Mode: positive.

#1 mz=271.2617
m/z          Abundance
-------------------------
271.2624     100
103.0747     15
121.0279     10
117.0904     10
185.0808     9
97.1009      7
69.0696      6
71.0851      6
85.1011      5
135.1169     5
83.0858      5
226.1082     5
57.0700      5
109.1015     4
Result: Ion C17H35O2+, likely [M+H]+ of C17H34O2; structure open. Estimated probability 0.97. RT 27 s.
Assigned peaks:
57.0700: C4H9+
69.0696: C5H9+
71.0851: C5H11+
83.0858: C6H11+
85.1011: C6H13+
97.1009: C7H13+
103.0747: C5H11O2+
109.1015: C8H13+
117.0904: C6H13O2+
135.1169: C10H15+
271.2624: precursor

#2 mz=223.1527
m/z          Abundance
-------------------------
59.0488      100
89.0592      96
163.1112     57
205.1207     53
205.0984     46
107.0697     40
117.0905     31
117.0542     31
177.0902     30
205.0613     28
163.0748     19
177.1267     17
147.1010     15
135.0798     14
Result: Ion C10H23O5+, likely [M+H]+ of C10H22O5; structure open. Likely class: Organooxygen compounds. Estimated probability 0.98. RT 222 s.
Assigned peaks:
59.0488: C3H7O+
89.0592: C4H9O2+
107.0697: C4H11O3+
117.0542: C5H9O3+
117.0905: C6H13O2+
135.0798: C9H11O+ (CH12O4 lost)
147.1010: C7H15O3+ (C3H8O2 lost)

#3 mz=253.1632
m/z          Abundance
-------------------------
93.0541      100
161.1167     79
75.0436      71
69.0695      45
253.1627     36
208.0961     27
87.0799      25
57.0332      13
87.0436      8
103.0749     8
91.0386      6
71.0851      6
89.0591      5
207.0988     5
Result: Ion C11H25O6+, likely [M+H]+ of C11H24O6; structure open. Likely class: Glycerolipids. Estimated probability 0.96. RT 228 s.
Possible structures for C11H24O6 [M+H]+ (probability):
CC(C)(COCC(O)CO)COCC(O)CO 0.18
3-[5-(2,3-dihydroxypropoxy)pentoxy]propane-1,2-diol, OCC(O)COCCCCCOCC(O)CO 0.13
3-[2-(2,3-dihydroxypropoxymethyl)butoxy]propane-1,2-diol, CCC(COCC(O)CO)COCC(O)CO 0.07
something else 0.62
Assigned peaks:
57.0332: C3H5O+
69.0695: C5H9+
71.0851: C5H11+
75.0436: C3H7O2+
87.0436: C4H7O2+
87.0799: C5H11O+
89.0591: C4H9O2+
91.0386: C3H7O3+
93.0541: C3H9O3+
103.0749: C5H11O2+
161.1167: C8H17O3+ (C3H8O3 lost)
253.1627: precursor

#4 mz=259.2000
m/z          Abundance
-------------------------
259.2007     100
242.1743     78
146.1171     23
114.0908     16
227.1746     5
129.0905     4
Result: Ion C13H27N2O3+, likely [M+H]+ of C13H26N2O3; structure open. Estimated probability 1.00. RT 197 s.
Possible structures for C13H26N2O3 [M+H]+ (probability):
methyl 6-(6-aminohexanoylamino)hexanoate, COC(=O)CCCCCNC(=O)CCCCCN (in silico) 0.21
something else 0.79
Assigned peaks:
114.0908: C6H12NO+
129.0905: C7H13O2+
146.1171: C7H16NO2+
227.1746: C12H23N2O2+ (CH4O lost)
242.1743: C13H24NO3+ (NH3 lost)
259.2007: precursor

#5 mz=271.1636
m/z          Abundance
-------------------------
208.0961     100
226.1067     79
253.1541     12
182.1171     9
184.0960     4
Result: Ion C13H23N2O4+, likely [M+H]+ of C13H22N2O4; structure open. Estimated probability 0.76. RT 81 s.
Assigned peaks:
182.1171: C10H16NO2+ (C3H7NO2 lost)
184.0960: C9H14NO3+ (C4H9NO lost)
208.0961: C11H14NO3+ (C2H9NO lost)
226.1067: C11H16NO4+ (C2H7N lost)
253.1541: C13H21N2O3+ (H2O lost)

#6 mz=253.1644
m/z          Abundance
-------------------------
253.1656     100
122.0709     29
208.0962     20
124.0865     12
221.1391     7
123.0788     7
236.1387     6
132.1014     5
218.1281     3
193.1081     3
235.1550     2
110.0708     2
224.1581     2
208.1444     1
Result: Composition C12H21N4O2+; not identified further. Estimated probability 0.99. RT 63 s.
Assigned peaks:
110.0708: C5H8N3+
122.0709: C6H8N3+
123.0788: C6H9N3+•
124.0865: C6H10N3+
132.1014: C6H14NO2+
193.1081: C9H13N4O+ (C3H8O lost)
208.1444: C11H18N3O+ (CH3NO lost)
218.1281: C12H16N3O+ (H2O + NH3 lost)
235.1550: C12H19N4O+ (H2O lost)
236.1387: C12H18N3O2+ (NH3 lost)
253.1656: precursor

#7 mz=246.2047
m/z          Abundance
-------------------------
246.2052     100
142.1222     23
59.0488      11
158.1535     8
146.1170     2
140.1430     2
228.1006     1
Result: Composition C13H28NO3+; not identified further. Estimated probability 0.99. RT 249 s.
Assigned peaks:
59.0488: C3H7O+
140.1430: C9H18N+
142.1222: C8H16NO+
146.1170: C7H16NO2+
158.1535: C9H20NO+ (C4H8O2 lost)
246.2052: precursor

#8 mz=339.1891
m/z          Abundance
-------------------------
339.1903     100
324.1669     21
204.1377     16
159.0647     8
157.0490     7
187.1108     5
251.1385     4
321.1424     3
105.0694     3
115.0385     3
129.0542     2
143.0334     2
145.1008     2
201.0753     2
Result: Ion C17H27N2O5+; neutral C17H26N2O5, RDBE 6; structure open. RT 256 s.
Assigned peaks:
105.0694: C8H9+
115.0385: C5H7O3+
129.0542: C6H9O3+
143.0334: C6H7O4+
145.1008: C11H13+
157.0490: C7H9O4+
159.0647: C7H11O4+
187.1108: C13H15O+
201.0753: C9H13O5+
204.1377: C13H18NO+
251.1385: C13H19N2O3+ (C4H8O2 lost)
324.1669: C16H24N2O5+•
339.1903: precursor

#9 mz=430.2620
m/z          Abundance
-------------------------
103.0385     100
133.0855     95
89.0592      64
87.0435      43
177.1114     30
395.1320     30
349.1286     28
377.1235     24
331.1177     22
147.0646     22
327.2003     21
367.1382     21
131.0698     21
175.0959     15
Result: Ion C18H40NO10+, likely [M+NH4]+ of C18H36O10; structure open. Estimated probability 0.93. RT 256 s.
Assigned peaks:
87.0435: C4H7O2+
89.0592: C4H9O2+
103.0385: C4H7O3+
131.0698: C6H11O3+
133.0855: C6H13O3+
147.0646: C6H11O4+
175.0959: C8H15O4+
177.1114: C8H17O4+
327.2003: C14H31O8+

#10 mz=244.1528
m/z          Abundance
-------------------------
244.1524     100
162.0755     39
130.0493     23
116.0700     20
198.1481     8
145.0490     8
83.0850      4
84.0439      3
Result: Composition C12H22NO4+; not identified further. Likely class: Carboxylic acids and derivatives. Estimated probability 1.00. RT 165 s.
Assigned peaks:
83.0850: C6H11+
84.0439: C4H6NO+
116.0700: C5H10NO2+
130.0493: C5H8NO3+
145.0490: C6H9O4+ (C6H13N lost)
162.0755: C6H12NO4+ (C6H10 lost)
198.1481: C11H20NO2+ (CH2O2 lost)
244.1524: precursor

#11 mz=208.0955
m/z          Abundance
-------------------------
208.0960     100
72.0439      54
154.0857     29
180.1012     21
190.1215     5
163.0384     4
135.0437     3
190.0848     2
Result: Composition C11H14NO3+; not identified further. Estimated probability 1.00. RT 162 s.
Assigned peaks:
72.0439: C3H6NO+
135.0437: C8H7O2+ (C3H7NO lost)
154.0857: C8H12NO2+ (C3H2O lost)
163.0384: C9H7O3+ (C2H7N lost)
180.1012: C10H14NO2+ (CO lost)
190.0848: C11H12NO2+ (H2O lost)
208.0960: precursor

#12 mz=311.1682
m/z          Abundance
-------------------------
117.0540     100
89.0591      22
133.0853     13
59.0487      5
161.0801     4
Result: Composition C13H27O8+; not identified further. Estimated probability 1.00. RT 283 s.
Assigned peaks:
59.0487: C3H7O+
89.0591: C4H9O2+
117.0540: C5H9O3+
133.0853: C6H13O3+
161.0801: C7H13O4+

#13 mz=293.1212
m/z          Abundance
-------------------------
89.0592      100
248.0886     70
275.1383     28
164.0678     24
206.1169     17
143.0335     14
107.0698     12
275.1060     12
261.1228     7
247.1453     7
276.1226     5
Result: Ion C12H21O8+, likely [M+H]+ of C12H20O8; structure open. Estimated probability 0.94. RT 192 s.
Possible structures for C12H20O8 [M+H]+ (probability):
bis[2-(2-hydroxyethoxy)ethyl] (Z)-but-2-enedioate, O=C(C=CC(=O)OCCOCCO)OCCOCCO 0.49
bis(4,4-dihydroxybutyl) (Z)-but-2-enedioate, O=C(C=CC(=O)OCCCC(O)O)OCCCC(O)O 0.04
something else 0.47
Assigned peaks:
89.0592: C4H9O2+
107.0698: C4H11O3+
143.0335: C6H7O4+

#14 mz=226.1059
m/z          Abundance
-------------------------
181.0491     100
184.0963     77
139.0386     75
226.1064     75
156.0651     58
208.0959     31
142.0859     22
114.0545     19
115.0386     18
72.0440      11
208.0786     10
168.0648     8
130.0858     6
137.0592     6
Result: Composition C11H16NO4+; not identified further. Estimated probability 1.00. RT 196 s.
Assigned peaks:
72.0440: C3H6NO+
114.0545: C5H8NO2+
115.0386: C5H7O3+
130.0858: C6H12NO2+ (C5H4O2 lost)
137.0592: C8H9O2+ (C3H7NO2 lost)
139.0386: C7H7O3+ (C4H9NO lost)
142.0859: C7H12NO2+ (C4H4O2 lost)
156.0651: C7H10NO3+ (C4H6O lost)
168.0648: C8H10NO3+ (C3H6O lost)
181.0491: C9H9O4+ (C2H7N lost)
184.0963: C9H14NO3+ (C2H2O lost)
208.0959: C11H14NO3+ (H2O lost)
226.1064: precursor

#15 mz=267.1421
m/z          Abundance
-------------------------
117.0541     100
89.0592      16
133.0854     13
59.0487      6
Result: Composition C11H23O7+; not identified further. Estimated probability 1.00. RT 237 s.
Assigned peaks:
59.0487: C3H7O+
89.0592: C4H9O2+
117.0541: C5H9O3+
133.0854: C6H13O3+

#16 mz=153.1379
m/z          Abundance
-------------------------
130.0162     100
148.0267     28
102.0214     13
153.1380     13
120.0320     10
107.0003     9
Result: Not annotated. RT 35 s.

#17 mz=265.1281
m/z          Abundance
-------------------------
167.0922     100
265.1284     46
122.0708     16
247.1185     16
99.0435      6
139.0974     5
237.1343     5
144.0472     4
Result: Ion C12H17N4O3+, likely [M+H]+ of C12H16N4O3; structure open. Estimated probability 0.76. RT 58 s.
Assigned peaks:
99.0435: C5H7O2+
122.0708: C6H8N3+
139.0974: C6H11N4+
167.0922: C7H11N4O+ (C5H6O2 lost)
237.1343: C11H17N4O2+ (CO lost)
247.1185: C12H15N4O2+ (H2O lost)
265.1284: precursor

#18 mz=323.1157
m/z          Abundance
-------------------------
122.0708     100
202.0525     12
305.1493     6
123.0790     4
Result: Ion C14H19N4O3S+, likely [M]+ of C14H19N4O3S; structure open. Likely class: Diazines. Estimated probability 0.97. RT 41 s.
Possible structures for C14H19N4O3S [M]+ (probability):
Cc1ncc(C[n+]2csc(CCOC(=O)CO)c2C)c(N)n1 0.50
something else 0.50
Assigned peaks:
122.0708: C6H8N3+
202.0525: C8H12NO3S+

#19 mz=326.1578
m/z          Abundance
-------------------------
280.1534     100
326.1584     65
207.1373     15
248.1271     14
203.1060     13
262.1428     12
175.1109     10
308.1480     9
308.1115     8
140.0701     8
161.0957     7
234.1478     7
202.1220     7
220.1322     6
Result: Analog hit: 3-Pyrrolidineacetic acid, 2-carboxy-4-[(1Z,3E,5R)-5-carboxy-1-methyl-1,3-hexadien-1-yl]-, (2S,3S,4S)- | CC(=CC=CC(C)C(=O)O)C1CNC(C(=O)O)C1CC(=O)O | [M+H]+ | delta +14.0157 | +CH2. That gives C16H23NO6 ([M+H]+). Treat the relationship as a lead only. RT 308 s.
Assigned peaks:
140.0701: C7H10NO2+
161.0957: C11H13O+
175.1109: C12H15O+
202.1220: C13H16NO+
203.1060: C13H15O2+
207.1373: C13H19O2+
220.1322: C13H18NO2+
234.1478: C14H20NO2+ (C2H4O4 lost)
248.1271: C14H18NO3+ (C2H6O3 lost)
262.1428: C15H20NO3+ (CH2O2 + H2O lost)
280.1534: C15H22NO4+ (CH2O2 lost)
308.1480: C16H22NO5+ (H2O lost)
326.1584: precursor

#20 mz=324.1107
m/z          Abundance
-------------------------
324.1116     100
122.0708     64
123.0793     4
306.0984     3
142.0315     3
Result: Composition C13H18N5O3S+; not identified further. Estimated probability 0.94. RT 61 s.
Assigned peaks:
122.0708: C6H8N3+
123.0793: C8H11O+
142.0315: C6H8NOS+
324.1116: precursor

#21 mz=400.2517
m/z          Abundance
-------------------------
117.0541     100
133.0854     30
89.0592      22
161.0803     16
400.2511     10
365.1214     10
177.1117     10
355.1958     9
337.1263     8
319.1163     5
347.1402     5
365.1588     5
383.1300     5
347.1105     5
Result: Ion C17H38NO9+, likely [M+NH4]+ of C17H34O9; structure open. Estimated probability 0.95. RT 319 s.
Possible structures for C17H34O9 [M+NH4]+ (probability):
CCOC(=O)CCOCCOCCOCCOCCOCCOCCO 0.19
CCOCCOCCOCCOCCOCCOCCOCC(=O)OC 0.05
something else 0.76
Assigned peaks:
89.0592: C4H9O2+
117.0541: C5H9O3+
133.0854: C6H13O3+
161.0803: C7H13O4+
177.1117: C8H17O4+
355.1958: C15H31O9+ (C2H7N lost)
400.2511: precursor

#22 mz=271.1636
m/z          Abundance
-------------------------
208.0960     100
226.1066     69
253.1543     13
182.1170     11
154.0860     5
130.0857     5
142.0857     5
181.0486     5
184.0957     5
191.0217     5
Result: Ion C13H23N2O4+, likely [M+H]+ of C13H22N2O4; structure open. Estimated probability 0.75. RT 51 s.
Assigned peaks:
130.0857: C6H12NO2+
142.0857: C7H12NO2+
154.0860: C8H12NO2+
182.1170: C10H16NO2+ (C3H7NO2 lost)
184.0957: C9H14NO3+ (C4H9NO lost)
208.0960: C11H14NO3+ (C2H9NO lost)
226.1066: C11H16NO4+ (C2H7N lost)
253.1543: C13H21N2O3+ (H2O lost)

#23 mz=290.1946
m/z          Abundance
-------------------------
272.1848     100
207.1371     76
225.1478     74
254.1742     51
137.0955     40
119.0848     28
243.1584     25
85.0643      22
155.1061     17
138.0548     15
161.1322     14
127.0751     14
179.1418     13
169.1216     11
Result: Composition C14H28NO5+; not identified further. Estimated probability 0.99. RT 92 s.
Assigned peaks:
85.0643: C5H9O+
119.0848: C9H11+
127.0751: C7H11O2+
137.0955: C9H13O+
138.0548: C7H8NO2+
155.1061: C9H15O2+
161.1322: C12H17+
169.1216: C10H17O2+
179.1418: C12H19O+
207.1371: C13H19O2+ (CH9NO3 lost)
225.1478: C13H21O3+ (CH7NO2 lost)
243.1584: C13H23O4+ (CH5NO lost)
254.1742: C14H24NO3+ (2 H2O lost)
272.1848: C14H26NO4+ (H2O lost)

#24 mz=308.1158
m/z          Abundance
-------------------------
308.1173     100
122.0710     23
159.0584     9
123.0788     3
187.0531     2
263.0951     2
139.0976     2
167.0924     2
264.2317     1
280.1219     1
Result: Composition C13H18N5O2S+; not identified further. Estimated probability 0.91. RT 44 s.
Assigned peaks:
122.0710: C6H8N3+
123.0788: C6H9N3+•
139.0976: C6H11N4+
159.0584: C6H11N2OS+
167.0924: C7H11N4O+
187.0531: C7H11N2O2S+
263.0951: C12H15N4OS+ (CH3NO lost)
280.1219: C12H18N5OS+ (CO lost)
308.1173: precursor

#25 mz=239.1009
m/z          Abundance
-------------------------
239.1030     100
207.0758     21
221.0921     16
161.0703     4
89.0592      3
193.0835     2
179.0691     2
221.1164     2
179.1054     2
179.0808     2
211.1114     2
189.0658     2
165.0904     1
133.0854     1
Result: Ion C11H15N2O4+, likely [M+H]+ of C11H14N2O4; structure open. Estimated probability 0.94. RT 300 s.
Possible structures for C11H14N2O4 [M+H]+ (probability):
3-[5-(3-methoxy-3-oxopropyl)pyrazin-2-yl]propanoic acid, COC(=O)CCc1cnc(CCC(=O)O)cn1 0.17
something else 0.83
Assigned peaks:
89.0592: C4H9O2+
161.0703: C9H9N2O+ (C2H6O3 lost)
165.0904: C10H13O2+ (CH2N2O2 lost)
179.0691: C10H11O3+ (CH4N2O lost)
179.0808: C9H11N2O2+ (C2H4O2 lost)
189.0658: C10H9N2O2+ (CH6O2 lost)
207.0758: C10H11N2O3+ (CH4O lost)
221.0921: C11H13N2O3+ (H2O lost)
239.1030: precursor

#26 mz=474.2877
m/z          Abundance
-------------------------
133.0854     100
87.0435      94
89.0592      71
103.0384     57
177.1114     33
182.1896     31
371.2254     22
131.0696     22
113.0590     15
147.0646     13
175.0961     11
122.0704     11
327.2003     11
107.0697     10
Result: Composition C20H44NO11+; not identified further. Estimated probability 0.99. RT 297 s.
Assigned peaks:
87.0435: C4H7O2+
89.0592: C4H9O2+
103.0384: C4H7O3+
107.0697: C4H11O3+
113.0590: C6H9O2+
131.0696: C6H11O3+
133.0854: C6H13O3+
147.0646: C6H11O4+
175.0961: C8H15O4+
177.1114: C8H17O4+
182.1896: C12H24N+
327.2003: C14H31O8+
371.2254: C16H35O9+

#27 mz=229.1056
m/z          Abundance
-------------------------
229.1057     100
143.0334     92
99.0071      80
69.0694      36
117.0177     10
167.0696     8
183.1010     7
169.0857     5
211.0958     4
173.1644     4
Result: Composition C11H17O5+; not identified further. Estimated probability 0.96. RT 317 s.
Assigned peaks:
69.0694: C5H9+
99.0071: C4H3O3+
117.0177: C4H5O4+
143.0334: C6H7O4+ (C5H10O lost)
167.0696: C9H11O3+ (C2H6O2 lost)
169.0857: C9H13O3+ (C2H4O2 lost)
183.1010: C10H15O3+ (CH2O2 lost)
211.0958: C11H15O4+ (H2O lost)
229.1057: precursor

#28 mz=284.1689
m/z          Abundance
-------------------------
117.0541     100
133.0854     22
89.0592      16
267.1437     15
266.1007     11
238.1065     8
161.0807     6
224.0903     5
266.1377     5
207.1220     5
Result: Ion C11H26NO7+, likely [M+NH4]+ of C11H22O7; structure open. Likely class: Carboxylic acids and derivatives. Estimated probability 0.99. RT 235 s.
Assigned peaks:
89.0592: C4H9O2+
117.0541: C5H9O3+
133.0854: C6H13O3+
207.1220: C9H19O5+ (C2H7NO2 lost)
267.1437: C11H23O7+ (NH3 lost)

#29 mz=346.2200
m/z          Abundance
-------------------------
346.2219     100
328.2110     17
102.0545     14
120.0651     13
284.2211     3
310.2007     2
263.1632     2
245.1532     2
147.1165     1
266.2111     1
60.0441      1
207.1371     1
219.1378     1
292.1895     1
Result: Ion C17H32NO6+, likely [M+H]+ of C17H31NO6; structure open. Estimated probability 0.78. RT 296 s.
Assigned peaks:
60.0441: C2H6NO+
102.0545: C4H8NO2+
120.0651: C4H10NO3+
147.1165: C11H15+
219.1378: C14H19O2+
245.1532: C16H21O2+
263.1632: C16H23O3+ (CH9NO3 lost)
266.2111: C16H28NO2+ (CH4O4 lost)
284.2211: C16H30NO3+ (CH2O3 lost)
292.1895: C17H26NO3+ (3 H2O lost)
310.2007: C17H28NO4+ (2 H2O lost)
328.2110: C17H30NO5+ (H2O lost)
346.2219: precursor

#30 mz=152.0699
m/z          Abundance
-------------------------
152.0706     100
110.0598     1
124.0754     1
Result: Composition C8H10NO2+; not identified further. Estimated probability 1.00. RT 119 s.
Possible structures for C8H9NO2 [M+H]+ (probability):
Acetaminophen, CC(=O)Nc1ccc(O)cc1 0.14
something else 0.86
Assigned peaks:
110.0598: C6H8NO+ (C2H2O lost)
124.0754: C7H10NO+ (CO lost)
152.0706: precursor

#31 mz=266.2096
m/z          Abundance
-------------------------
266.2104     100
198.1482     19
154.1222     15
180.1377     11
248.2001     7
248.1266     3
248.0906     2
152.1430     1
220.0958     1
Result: Composition C16H28NO2+; not identified further. Estimated probability 0.99. RT 199 s.
Assigned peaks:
152.1430: C10H18N+
154.1222: C9H16NO+
180.1377: C11H18NO+ (C5H10O lost)
198.1482: C11H20NO2+ (C5H8 lost)
248.2001: C16H26NO+ (H2O lost)
266.2104: precursor

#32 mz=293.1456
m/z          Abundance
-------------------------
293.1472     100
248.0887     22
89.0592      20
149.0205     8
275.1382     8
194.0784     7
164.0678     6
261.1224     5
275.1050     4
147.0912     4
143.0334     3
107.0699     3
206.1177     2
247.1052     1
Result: Composition C13H22N2NaO4+; not identified further. Another ion of the same compound would help confirm this. Estimated probability 0.93. RT 182 s.
Assigned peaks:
89.0592: C4H9O2+
107.0699: C4H11O3+
143.0334: C6H7O4+
147.0912: C9H11N2+
149.0205: C6H6NaO3+
164.0678: C7H11NNaO2+
194.0784: C8H13NNaO3+ (C5H9NO lost)
206.1177: C12H16NO2+ (CH6NNaO2 lost)
247.1052: C11H16N2NaO3+ (C2H6O lost)
248.0887: C11H15NNaO4+ (C2H7N lost)
293.1472: precursor

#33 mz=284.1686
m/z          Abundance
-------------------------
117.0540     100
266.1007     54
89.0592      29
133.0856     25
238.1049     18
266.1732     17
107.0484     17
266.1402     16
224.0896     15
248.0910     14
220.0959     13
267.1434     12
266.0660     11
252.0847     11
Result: Composition C11H26NO7+; not identified further. Another ion of the same compound would help confirm this. Estimated probability 0.96. RT 215 s.
Assigned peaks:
89.0592: C4H9O2+
107.0484: C7H7O+
117.0540: C5H9O3+
133.0856: C6H13O3+
267.1434: C11H23O7+ (NH3 lost)

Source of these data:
Source given for the study: environmental samples
Mass spectrometer: LTQ Orbitrap Elite
Preparation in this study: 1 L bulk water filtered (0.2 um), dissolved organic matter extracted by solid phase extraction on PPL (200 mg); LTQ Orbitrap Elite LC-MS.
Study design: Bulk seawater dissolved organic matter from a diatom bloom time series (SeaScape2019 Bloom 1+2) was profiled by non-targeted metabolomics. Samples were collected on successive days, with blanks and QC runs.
Material: bulk seawater dissolved organic matter
Extract: solid phase extraction, PPL 200 mg
Project: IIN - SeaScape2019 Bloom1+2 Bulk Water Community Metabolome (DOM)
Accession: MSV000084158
